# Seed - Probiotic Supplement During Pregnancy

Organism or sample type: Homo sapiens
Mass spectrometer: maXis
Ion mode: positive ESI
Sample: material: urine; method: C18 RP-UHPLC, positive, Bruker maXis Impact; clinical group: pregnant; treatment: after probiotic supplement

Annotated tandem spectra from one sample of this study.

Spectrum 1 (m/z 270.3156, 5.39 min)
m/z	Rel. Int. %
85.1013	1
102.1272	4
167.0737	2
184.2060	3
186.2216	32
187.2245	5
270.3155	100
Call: The ion is C18H40N+.
Peak assignments: 85.1013 C6H13+; 102.1272 C6H16N+; 184.2060 C12H26N+ (loss of C6H14); 186.2216 C12H28N+ (loss of C6H12); 270.3155 C18H40N+ (precursor)

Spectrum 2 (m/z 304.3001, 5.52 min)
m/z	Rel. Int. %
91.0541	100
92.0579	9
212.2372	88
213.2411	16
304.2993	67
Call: Benzododecinium, CCCCCCCCCCCC[N+](C)(C)Cc1ccccc1 or a close isomer (C21H38N, [M]+). Class: Benzene and substituted derivatives.
Chance of each structure for C21H38N [M]+: Benzododecinium, CCCCCCCCCCCC[N+](C)(C)Cc1ccccc1 0.48; other 0.52
Peak assignments: 91.0541 C7H7+; 212.2372 C14H30N+ (loss of C7H8); 304.2993 C21H38N+ (precursor)

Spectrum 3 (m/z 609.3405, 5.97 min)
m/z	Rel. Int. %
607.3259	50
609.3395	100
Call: Unassigned.

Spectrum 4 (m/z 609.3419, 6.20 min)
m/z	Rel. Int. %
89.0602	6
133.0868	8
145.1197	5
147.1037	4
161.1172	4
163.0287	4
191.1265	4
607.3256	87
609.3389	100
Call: Not annotated.

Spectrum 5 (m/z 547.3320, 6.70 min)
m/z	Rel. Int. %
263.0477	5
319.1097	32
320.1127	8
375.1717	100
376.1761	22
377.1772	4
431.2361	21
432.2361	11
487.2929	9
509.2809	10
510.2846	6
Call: Unassigned.

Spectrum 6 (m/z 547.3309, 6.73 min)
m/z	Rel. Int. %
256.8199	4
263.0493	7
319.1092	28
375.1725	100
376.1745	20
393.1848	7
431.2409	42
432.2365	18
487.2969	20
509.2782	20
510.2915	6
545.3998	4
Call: No confident match or formula.

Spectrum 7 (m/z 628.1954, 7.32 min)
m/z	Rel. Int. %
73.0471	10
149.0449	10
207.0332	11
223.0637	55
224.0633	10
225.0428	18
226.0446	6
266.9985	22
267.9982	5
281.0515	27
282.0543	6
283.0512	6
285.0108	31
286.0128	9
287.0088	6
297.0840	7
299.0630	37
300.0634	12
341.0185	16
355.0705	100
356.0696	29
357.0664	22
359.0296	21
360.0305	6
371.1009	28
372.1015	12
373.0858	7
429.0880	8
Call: Unassigned.

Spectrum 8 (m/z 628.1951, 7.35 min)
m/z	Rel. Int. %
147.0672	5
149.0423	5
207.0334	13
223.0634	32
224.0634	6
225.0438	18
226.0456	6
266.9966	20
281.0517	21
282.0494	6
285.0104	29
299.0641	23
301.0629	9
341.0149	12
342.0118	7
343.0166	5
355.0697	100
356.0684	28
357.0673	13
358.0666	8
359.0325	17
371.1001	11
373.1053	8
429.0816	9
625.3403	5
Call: Unassigned.

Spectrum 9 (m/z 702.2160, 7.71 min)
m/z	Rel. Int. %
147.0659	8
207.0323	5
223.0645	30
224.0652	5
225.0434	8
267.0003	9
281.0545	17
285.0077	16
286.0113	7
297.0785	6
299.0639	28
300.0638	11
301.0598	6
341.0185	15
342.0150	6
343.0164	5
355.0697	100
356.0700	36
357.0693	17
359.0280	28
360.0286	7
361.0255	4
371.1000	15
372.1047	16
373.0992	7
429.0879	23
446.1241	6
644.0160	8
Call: Unassigned.

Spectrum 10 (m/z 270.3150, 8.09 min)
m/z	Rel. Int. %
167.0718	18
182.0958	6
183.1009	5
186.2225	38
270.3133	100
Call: The ion is C18H40N+. Class: Organonitrogen compounds.
Peak assignments: 186.2225 C12H28N+ (loss of C6H12); 270.3133 C18H40N+ (precursor)
